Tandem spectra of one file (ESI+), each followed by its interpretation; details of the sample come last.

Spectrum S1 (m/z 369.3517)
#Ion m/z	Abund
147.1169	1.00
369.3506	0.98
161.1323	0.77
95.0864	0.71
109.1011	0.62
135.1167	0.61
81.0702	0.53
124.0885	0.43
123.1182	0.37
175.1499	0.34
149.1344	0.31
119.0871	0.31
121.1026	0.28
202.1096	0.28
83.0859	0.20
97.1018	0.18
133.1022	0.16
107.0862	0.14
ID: The ion is C27H45+. Likely class: Steroids and steroid derivatives. Estimated probability 1.00. tR 216 s.
Annotated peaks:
- 369.3506 = C27H45+ precursor
- 161.1323 = C12H17+
- 147.1169 = C11H15+
- 135.1167 = C10H15+
- 133.1022 = C10H13+
- 109.1011 = C8H13+
- 107.0862 = C8H11+
- 97.1018 = C7H13+
- 95.0864 = C7H11+
- 83.0859 = C6H11+
- 81.0702 = C6H9+

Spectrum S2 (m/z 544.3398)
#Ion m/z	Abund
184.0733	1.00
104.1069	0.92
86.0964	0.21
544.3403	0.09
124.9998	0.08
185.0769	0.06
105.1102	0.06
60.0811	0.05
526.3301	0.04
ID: [M+H]+ of LPC 20:4, C28H50NO7P (rule-based lipid annotation). tR 303 s.
Annotated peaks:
- 544.3403 = C28H51NO7P+ precursor
- 184.0733 = C5H15NO4P+
- 124.9998 = C2H6O4P+
- 104.1069 = C5H14NO+
- 86.0964 = C5H12N+
- 60.0811 = C3H10N+

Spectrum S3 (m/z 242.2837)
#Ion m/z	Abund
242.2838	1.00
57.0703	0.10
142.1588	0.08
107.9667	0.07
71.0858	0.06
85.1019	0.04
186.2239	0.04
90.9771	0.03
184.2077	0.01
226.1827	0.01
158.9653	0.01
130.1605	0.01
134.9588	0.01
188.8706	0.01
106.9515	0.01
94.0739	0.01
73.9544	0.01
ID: The ion is C16H36N+. Estimated probability 0.99. tR 374 s.
Annotated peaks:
- 242.2838 = C16H36N+ precursor
- 142.1588 = C9H20N+
- 85.1019 = C6H13+
- 71.0858 = C5H11+
- 57.0703 = C4H9+

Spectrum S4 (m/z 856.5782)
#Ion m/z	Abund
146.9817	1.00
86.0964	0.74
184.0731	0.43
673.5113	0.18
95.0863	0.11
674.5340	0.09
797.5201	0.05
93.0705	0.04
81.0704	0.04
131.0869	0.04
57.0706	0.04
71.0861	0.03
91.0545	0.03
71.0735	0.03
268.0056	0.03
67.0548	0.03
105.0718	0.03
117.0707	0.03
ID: Lipid PC 40:6 (C48H84NO8P, [M+Na]+); chains and positions are not fixed. Estimated probability 0.91. tR 379 s.
Annotated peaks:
- 146.9817 = C2H5NaO4P+
- 95.0863 = C7H11+
- 93.0705 = C7H9+
- 86.0964 = C5H12N+

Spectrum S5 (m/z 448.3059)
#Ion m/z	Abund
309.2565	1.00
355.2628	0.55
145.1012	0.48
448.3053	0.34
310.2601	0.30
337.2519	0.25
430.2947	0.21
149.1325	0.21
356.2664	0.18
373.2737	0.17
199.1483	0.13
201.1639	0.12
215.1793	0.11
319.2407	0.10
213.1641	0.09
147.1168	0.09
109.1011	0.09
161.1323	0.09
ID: The ion is C26H42NO5+. Estimated probability 1.00. tR 248 s.
Annotated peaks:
- 448.3053 = C26H42NO5+ precursor
- 430.2947 = C26H40NO4+ loss of H2O
- 373.2737 = C24H37O3+ loss of C2H5NO2
- 355.2628 = C24H35O2+ loss of C2H7NO3
- 337.2519 = C24H33O+
- 319.2407 = C24H31+
- 309.2565 = C23H33+
- 215.1793 = C16H23+
- 213.1641 = C16H21+
- 201.1639 = C15H21+
- 199.1483 = C15H19+
- 161.1323 = C12H17+
- 149.1325 = C11H17+
- 147.1168 = C11H15+
- 145.1012 = C11H13+
- 109.1011 = C8H13+

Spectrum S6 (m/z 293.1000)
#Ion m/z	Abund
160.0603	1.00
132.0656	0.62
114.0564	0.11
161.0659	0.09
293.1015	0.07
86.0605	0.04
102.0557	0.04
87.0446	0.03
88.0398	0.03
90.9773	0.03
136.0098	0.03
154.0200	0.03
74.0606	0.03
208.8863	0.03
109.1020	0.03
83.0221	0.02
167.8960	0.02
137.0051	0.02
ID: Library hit: EDTA; C10H16N2O8; [M+H]+; OC(=O)CN(CCN(CC(=O)O)CC(=O)O)CC(=O)O. tR 249 s.
Annotated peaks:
- 160.0603 = C6H10NO4+ from *CCN(CC(=O)O)CC(=O)O
- 132.0656 = C5H10NO3+
- 102.0557 = C4H8NO2+
- 88.0398 = C3H6NO2+
- 86.0605 = C4H8NO+
- 74.0606 = C3H8NO+

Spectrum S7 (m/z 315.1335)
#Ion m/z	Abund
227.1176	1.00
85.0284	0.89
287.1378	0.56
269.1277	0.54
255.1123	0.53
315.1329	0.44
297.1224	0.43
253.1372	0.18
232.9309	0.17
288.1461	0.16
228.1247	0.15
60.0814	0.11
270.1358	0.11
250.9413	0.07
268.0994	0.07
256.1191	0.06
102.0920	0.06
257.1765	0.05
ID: Ion C17H19N2O4+, likely [M+H]+ of C17H18N2O4; structure open. Estimated probability 0.71. tR 217 s.
Chance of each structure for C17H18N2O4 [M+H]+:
- 0.12 C=CC1=C(C)C(=O)NC1=Cc1[nH]c(C=O)c(CCC(=O)O)c1C
- 0.11 C=CC1=C(C)C(=Cc2[nH]c(C=O)c(CCC(=O)O)c2C)NC1=O
- 0.77 none of these
Annotated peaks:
- 315.1329 = C17H19N2O4+ precursor
- 297.1224 = C17H17N2O3+ loss of H2O
- 287.1378 = C16H19N2O3+ loss of CO
- 270.1358 = C16H18N2O2+•
- 269.1277 = C16H17N2O2+ loss of CH2O2
- 255.1123 = C15H15N2O2+ loss of C2H4O2
- 228.1247 = C14H16N2O+•
- 227.1176 = C14H15N2O+ loss of C3H4O3
- 102.0920 = C5H12NO+
- 85.0284 = C4H5O2+
- 60.0814 = C3H10N+

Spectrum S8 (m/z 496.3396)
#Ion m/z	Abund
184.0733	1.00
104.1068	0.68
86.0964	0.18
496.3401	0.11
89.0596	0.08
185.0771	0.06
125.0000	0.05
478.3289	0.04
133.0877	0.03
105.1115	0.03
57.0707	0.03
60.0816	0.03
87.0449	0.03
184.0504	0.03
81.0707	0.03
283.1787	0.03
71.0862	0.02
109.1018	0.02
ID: Fragments are those of a lysophosphatidylcholine. Mass fits LPC 16:0, C24H50NO7P, as [M+H]+. tR 339 s.
Annotated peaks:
- 496.3401 = C24H51NO7P+ precursor
- 478.3289 = C24H49NO6P+ loss of H2O
- 184.0733 = C5H15NO4P+
- 125.0000 = C2H6O4P+
- 104.1068 = C5H14NO+
- 86.0964 = C5H12N+

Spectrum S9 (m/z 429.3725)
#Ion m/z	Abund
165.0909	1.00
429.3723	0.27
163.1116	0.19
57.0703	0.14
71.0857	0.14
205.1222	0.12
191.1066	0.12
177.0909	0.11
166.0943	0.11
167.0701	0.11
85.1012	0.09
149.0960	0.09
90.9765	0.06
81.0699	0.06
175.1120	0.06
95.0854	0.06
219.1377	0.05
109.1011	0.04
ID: The ion is C29H49O2+. Likely class: Prenol lipids. Estimated probability 0.99. tR 382 s.
Chance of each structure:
- 0.12 Cc1c(C)c2c(c(C)c1O)C=CC(C)(CCCC(C)CCCC(C)CCCC(C)C)O2 as [M+H]+
- 0.09 Tocopherylquinone, CC1=C(C)C(=O)C(CCC(C)(O)CCCC(C)CCCC(C)CCCC(C)C)=C(C)C1=O as [M+H-H2O]+
- 0.04 Cc1c(C)c2c(c(C)c1O)CCC(C)(CCCC(C)CCCC(C)CCCC(C)(C)O)O2 as [M+H-H2O]+
- 0.03 13-hydroxy-alpha-tocopherol, Cc1c(C)c2c(c(C)c1O)CCC(C)(CCCC(C)CCCC(C)CCCC(C)CO)O2 as [M+H-H2O]+
- 0.72 none of these
Annotated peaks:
- 429.3723 = C29H49O2+ precursor
- 219.1377 = C14H19O2+
- 205.1222 = C13H17O2+
- 191.1066 = C12H15O2+
- 177.0909 = C11H13O2+
- 175.1120 = C12H15O+
- 165.0909 = C10H13O2+
- 163.1116 = C11H15O+
- 149.0960 = C10H13O+
- 95.0854 = C7H11+
- 85.1012 = C6H13+
- 81.0699 = C6H9+
- 71.0857 = C5H11+
- 57.0703 = C4H9+

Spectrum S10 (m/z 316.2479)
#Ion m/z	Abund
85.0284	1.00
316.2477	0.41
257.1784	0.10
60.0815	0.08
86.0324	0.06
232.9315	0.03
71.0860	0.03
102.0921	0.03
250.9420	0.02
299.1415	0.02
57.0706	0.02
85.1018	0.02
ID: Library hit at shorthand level: CAR 10:0 | C17H33NO4 | [M+H]+. tR 221 s.
Annotated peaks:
- 316.2477 = C17H34NO4+ precursor
- 85.0284 = C4H5O2+
- 71.0860 = C5H11+
- 60.0815 = C3H10N+
- 57.0706 = C4H9+

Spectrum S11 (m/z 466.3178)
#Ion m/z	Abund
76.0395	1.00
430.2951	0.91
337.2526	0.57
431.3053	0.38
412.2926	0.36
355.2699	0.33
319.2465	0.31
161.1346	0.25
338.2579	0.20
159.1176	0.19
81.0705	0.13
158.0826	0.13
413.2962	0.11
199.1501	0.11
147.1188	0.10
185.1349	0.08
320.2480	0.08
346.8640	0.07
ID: Tentative: glycohyocholic acid (C26H43NO6, [M+H]+), CC(CCC(=O)NCC(=O)O)C1CCC2C3C(O)C(O)C4CC(O)CCC4(C)C3CCC12C, or a close isomer. The spectrum does not separate it from glycocholic acid (CC(CCC(=O)NCC(=O)O)C1CCC2C3C(O)CC4CC(O)CCC4(C)C3CC(O)C12C). Belongs to Steroids and steroid derivatives. tR 221 s.
Annotated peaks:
- 337.2526 = C24H33O+
- 319.2465 = C17H35O5+
- 159.1176 = C12H15+
- 81.0705 = C6H9+
- 76.0395 = C2H6NO2+

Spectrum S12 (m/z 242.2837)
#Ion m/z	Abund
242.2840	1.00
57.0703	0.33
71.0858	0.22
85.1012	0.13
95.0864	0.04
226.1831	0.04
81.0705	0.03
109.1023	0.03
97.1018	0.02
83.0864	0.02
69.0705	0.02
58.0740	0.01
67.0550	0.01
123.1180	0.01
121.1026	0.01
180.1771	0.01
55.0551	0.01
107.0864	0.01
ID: The ion is C16H36N+. Estimated probability 1.00. tR 315 s.
Annotated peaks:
- 242.2840 = C16H36N+ precursor
- 97.1018 = C7H13+
- 85.1012 = C6H13+
- 83.0864 = C6H11+
- 71.0858 = C5H11+
- 69.0705 = C5H9+
- 57.0703 = C4H9+

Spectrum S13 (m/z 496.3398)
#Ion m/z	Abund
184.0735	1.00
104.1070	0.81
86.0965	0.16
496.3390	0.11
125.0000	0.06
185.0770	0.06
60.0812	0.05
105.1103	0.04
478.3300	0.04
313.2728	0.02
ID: [M+H]+ of LPC 16:0, C24H50NO7P (rule-based lipid annotation). tR 315 s.
Annotated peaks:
- 496.3390 = C24H51NO7P+ precursor
- 184.0735 = C5H15NO4P+
- 125.0000 = C2H6O4P+
- 104.1070 = C5H14NO+
- 86.0965 = C5H12N+
- 60.0812 = C3H10N+

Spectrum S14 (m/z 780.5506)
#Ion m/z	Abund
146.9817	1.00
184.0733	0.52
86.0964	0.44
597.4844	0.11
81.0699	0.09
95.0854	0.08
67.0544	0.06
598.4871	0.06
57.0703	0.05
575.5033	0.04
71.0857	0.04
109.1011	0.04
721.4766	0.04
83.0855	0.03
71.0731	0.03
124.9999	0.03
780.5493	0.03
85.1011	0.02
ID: Ion C42H80NNaO8P+, likely [M+Na]+ of C42H80NO8P; structure open. Likely class: Glycerophospholipids. Estimated probability 0.95. tR 351 s.
Annotated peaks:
- 780.5493 = C42H80NNaO8P+ precursor
- 146.9817 = C2H5NaO4P+
- 109.1011 = C8H13+
- 95.0854 = C7H11+
- 86.0964 = C5H12N+
- 81.0699 = C6H9+
- 71.0857 = C5H11+
- 67.0544 = C5H7+
- 57.0703 = C4H9+

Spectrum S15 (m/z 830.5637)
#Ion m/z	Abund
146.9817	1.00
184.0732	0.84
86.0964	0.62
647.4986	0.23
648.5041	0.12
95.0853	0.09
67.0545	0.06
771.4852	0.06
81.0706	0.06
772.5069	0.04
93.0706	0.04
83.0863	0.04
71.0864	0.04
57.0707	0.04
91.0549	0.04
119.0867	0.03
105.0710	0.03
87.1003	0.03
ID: Ion C46H82NNaO8P+, likely [M+Na]+ of C46H82NO8P; structure open. Likely class: Glycerophospholipids. Estimated probability 0.92. tR 358 s.
Annotated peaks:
- 146.9817 = C2H5NaO4P+
- 95.0853 = C7H11+
- 93.0706 = C7H9+
- 86.0964 = C5H12N+
- 81.0706 = C6H9+
- 67.0545 = C5H7+

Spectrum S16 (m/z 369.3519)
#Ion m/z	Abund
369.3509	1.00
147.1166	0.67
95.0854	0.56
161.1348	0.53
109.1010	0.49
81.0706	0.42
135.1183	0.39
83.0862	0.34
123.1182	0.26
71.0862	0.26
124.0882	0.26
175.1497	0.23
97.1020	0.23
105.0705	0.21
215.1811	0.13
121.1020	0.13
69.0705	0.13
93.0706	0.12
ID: The ion is C27H45+. Likely class: Steroids and steroid derivatives. Estimated probability 1.00. tR 206 s.
Chance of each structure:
- 0.18 Cholestan-3-One, CC(C)CCCC(C)C1CCC2C3CCC4CC(=O)CCC4(C)C3CCC12C as [M+H-H2O]+
- 0.07 5-beta-cholestan-3-beta,6-beta-diol, CC(C)CCCC(C)C1CCC2C3CC(O)C4CC(O)CCC4(C)C3CCC12C as [M+H-2H2O]+
- 0.06 5beta-cholestane-3alpha,7alpha-diol, CC(C)CCCC(C)C1CCC2C3C(O)CC4CC(O)CCC4(C)C3CCC12C as [M+H-2H2O]+
- 0.06 5alpha-Hydroxycholesterol, CC(C)CCCC(C)C1CCC2C3CCC4(O)CC(O)CCC4(C)C3CCC12C as [M+H-2H2O]+
- 0.05 CC(C)CCCC(C)C1CCC2C3CCC4CC(O)CC(O)C4(C)C3CCC12C as [M+H-2H2O]+
- 0.58 none of these
Annotated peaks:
- 369.3509 = C27H45+ precursor
- 147.1166 = C11H15+
- 121.1020 = C9H13+
- 109.1010 = C8H13+
- 105.0705 = C8H9+
- 97.1020 = C7H13+
- 95.0854 = C7H11+
- 93.0706 = C7H9+
- 83.0862 = C6H11+
- 81.0706 = C6H9+
- 71.0862 = C5H11+
- 69.0705 = C5H9+

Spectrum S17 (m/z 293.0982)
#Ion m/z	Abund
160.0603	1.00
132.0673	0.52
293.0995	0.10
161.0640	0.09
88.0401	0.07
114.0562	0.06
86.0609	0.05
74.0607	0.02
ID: [M+H]+, C10H16N2O8, O=C(O)CN(CCN(CC(=O)O)CC(=O)O)CC(=O)O, EDTA [level 2]. tR 214 s.
Annotated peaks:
- 293.0995 = C10H17N2O8+ precursor
- 160.0603 = C6H10NO4+ from *CCN(CC(=O)O)CC(=O)O
- 132.0673 = C8H8N2+•
- 88.0401 = C3H6NO2+
- 86.0609 = C4H8NO+
- 74.0607 = C3H8NO+

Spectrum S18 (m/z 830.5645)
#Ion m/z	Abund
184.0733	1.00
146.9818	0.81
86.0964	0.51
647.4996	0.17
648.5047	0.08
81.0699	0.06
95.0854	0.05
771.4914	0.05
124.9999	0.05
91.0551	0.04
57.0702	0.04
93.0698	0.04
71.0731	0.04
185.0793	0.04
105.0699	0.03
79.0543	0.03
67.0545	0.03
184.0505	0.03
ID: The ion is C46H82NNaO8P+. Likely class: Glycerophospholipids. Estimated probability 0.92. tR 347 s.
Annotated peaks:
- 771.4914 = C43H73NaO8P+ loss of C3H9N
- 146.9818 = C2H5NaO4P+
- 95.0854 = C7H11+
- 91.0551 = C7H7+
- 86.0964 = C5H12N+
- 81.0699 = C6H9+

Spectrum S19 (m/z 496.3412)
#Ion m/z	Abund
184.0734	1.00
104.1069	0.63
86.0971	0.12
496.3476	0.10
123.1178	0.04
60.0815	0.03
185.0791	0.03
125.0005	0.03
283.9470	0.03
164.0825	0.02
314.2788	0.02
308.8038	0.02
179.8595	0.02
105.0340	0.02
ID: lysophosphatidylcholine; LPC 16:0; C24H50NO7P; [M+H]+. tR 279 s.
Annotated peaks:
- 184.0734 = C5H15NO4P+
- 123.1178 = C9H15+
- 104.1069 = C5H14NO+
- 86.0971 = C5H12N+

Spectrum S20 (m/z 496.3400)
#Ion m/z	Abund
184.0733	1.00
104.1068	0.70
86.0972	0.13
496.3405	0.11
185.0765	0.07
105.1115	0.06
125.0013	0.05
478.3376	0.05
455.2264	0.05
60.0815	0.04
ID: [M+H]+ of LPC 16:0, C24H50NO7P (rule-based lipid annotation). tR 291 s.
Annotated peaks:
- 496.3405 = C24H51NO7P+ precursor
- 184.0733 = C5H15NO4P+
- 104.1068 = C5H14NO+
- 86.0972 = C5H12N+
- 60.0815 = C3H10N+

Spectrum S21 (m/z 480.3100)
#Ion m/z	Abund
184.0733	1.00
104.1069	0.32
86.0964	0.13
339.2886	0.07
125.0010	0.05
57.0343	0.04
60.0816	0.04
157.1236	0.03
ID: The ion is C23H47NO7P+. Likely class: Glycerophospholipids. Estimated probability 1.00. tR 293 s.
Annotated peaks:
- 339.2886 = C21H39O3+
- 184.0733 = C5H15NO4P+
- 104.1069 = C5H14NO+
- 86.0964 = C5H12N+

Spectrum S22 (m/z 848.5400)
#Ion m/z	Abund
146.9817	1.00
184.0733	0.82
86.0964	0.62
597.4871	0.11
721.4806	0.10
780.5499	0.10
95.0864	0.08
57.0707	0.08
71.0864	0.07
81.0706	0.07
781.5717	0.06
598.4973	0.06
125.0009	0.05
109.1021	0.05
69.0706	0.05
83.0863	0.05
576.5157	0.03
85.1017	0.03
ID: The ion is C45H80NNaO10P+. This ion alone may not settle the call. Estimated probability 0.92. tR 352 s.
Annotated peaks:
- 146.9817 = C2H5NaO4P+
- 125.0009 = C2H6O4P+
- 109.1021 = C8H13+
- 95.0864 = C7H11+
- 86.0964 = C5H12N+
- 83.0863 = C6H11+
- 81.0706 = C6H9+
- 71.0864 = C5H11+
- 69.0706 = C5H9+
- 57.0707 = C4H9+

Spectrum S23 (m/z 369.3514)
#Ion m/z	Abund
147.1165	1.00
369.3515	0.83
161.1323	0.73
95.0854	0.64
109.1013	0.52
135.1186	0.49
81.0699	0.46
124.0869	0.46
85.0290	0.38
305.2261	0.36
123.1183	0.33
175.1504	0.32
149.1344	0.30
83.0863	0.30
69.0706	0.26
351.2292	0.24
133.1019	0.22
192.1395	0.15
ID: The ion is C27H45+. Likely class: Steroids and steroid derivatives. Estimated probability 1.00. tR 265 s.
Chance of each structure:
- 0.18 Cholestan-3-One, CC(C)CCCC(C)C1CCC2C3CCC4CC(=O)CCC4(C)C3CCC12C as [M+H-H2O]+
- 0.07 5-beta-cholestan-3-beta,6-beta-diol, CC(C)CCCC(C)C1CCC2C3CC(O)C4CC(O)CCC4(C)C3CCC12C as [M+H-2H2O]+
- 0.06 5beta-cholestane-3alpha,7alpha-diol, CC(C)CCCC(C)C1CCC2C3C(O)CC4CC(O)CCC4(C)C3CCC12C as [M+H-2H2O]+
- 0.06 5alpha-Hydroxycholesterol, CC(C)CCCC(C)C1CCC2C3CCC4(O)CC(O)CCC4(C)C3CCC12C as [M+H-2H2O]+
- 0.05 CC(C)CCCC(C)C1CCC2C3CCC4CC(O)CC(O)C4(C)C3CCC12C as [M+H-2H2O]+
- 0.58 none of these
Annotated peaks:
- 369.3515 = C27H45+ precursor
- 161.1323 = C12H17+
- 147.1165 = C11H15+
- 133.1019 = C10H13+
- 109.1013 = C8H13+
- 95.0854 = C7H11+
- 83.0863 = C6H11+
- 81.0699 = C6H9+
- 69.0706 = C5H9+

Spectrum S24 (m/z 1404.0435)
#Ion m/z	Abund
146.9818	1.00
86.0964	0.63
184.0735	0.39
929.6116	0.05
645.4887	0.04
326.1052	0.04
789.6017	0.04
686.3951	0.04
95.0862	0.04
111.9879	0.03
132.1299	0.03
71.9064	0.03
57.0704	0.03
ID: Unassigned. tR 364 s.

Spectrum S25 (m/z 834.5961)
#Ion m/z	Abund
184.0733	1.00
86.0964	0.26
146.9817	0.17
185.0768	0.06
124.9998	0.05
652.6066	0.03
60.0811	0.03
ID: Lipid PC 40:6 (C48H84NO8P, [M+H]+); chains and positions are not fixed. Estimated probability 0.98. tR 341 s.
Annotated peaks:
- 184.0733 = C5H15NO4P+
- 124.9998 = C2H6O4P+
- 86.0964 = C5H12N+

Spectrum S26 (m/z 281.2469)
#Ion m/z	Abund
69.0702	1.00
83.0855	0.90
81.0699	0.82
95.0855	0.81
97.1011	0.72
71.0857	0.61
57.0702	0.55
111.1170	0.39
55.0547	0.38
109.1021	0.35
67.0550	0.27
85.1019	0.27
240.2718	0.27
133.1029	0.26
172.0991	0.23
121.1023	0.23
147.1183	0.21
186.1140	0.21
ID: The ion is C18H33O2+. Likely class: Fatty Acyls. Estimated probability 1.00. tR 368 s.
Annotated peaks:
- 111.1170 = C8H15+
- 109.1021 = C8H13+
- 97.1011 = C7H13+
- 95.0855 = C7H11+
- 85.1019 = C6H13+
- 83.0855 = C6H11+
- 81.0699 = C6H9+
- 71.0857 = C5H11+
- 69.0702 = C5H9+
- 67.0550 = C5H7+
- 57.0702 = C4H9+
- 55.0547 = C4H7+

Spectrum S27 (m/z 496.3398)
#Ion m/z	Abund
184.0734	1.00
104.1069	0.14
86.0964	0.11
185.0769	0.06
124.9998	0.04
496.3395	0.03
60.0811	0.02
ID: Lipid: LPC 16:0 (C24H50NO7P, [M+H]+). The spectrum gives chain length, not branching or attachment site. tR 305 s.
Annotated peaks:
- 496.3395 = C24H51NO7P+ precursor
- 184.0734 = C5H15NO4P+
- 124.9998 = C2H6O4P+
- 104.1069 = C5H14NO+
- 86.0964 = C5H12N+

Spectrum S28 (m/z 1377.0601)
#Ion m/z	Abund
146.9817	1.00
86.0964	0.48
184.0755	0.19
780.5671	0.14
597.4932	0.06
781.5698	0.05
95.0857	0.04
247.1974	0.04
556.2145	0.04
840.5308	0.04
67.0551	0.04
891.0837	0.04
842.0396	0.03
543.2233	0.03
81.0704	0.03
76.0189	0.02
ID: Unknown. tR 369 s.

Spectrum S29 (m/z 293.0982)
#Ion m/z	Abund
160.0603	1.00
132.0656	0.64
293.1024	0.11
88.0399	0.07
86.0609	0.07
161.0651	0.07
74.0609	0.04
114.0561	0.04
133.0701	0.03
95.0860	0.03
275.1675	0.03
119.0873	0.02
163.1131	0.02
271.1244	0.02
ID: Putatively EDTA (C10H16N2O8, [M+H]+): O=C(O)CN(CCN(CC(=O)O)CC(=O)O)CC(=O)O No standard was run, so an isomer is possible. tR 226 s.
Annotated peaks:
- 160.0603 = C6H10NO4+ from *CCN(CC(=O)O)CC(=O)O
- 132.0656 = C5H10NO3+
- 88.0399 = C3H6NO2+
- 86.0609 = C4H8NO+
- 74.0609 = C3H8NO+

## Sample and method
Organism: Homo sapiens
Instrument: Q Exactive
Preparation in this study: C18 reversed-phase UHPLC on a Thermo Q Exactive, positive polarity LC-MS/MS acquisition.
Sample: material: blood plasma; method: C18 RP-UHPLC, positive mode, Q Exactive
Data set: ONR HumanStudy
Accession: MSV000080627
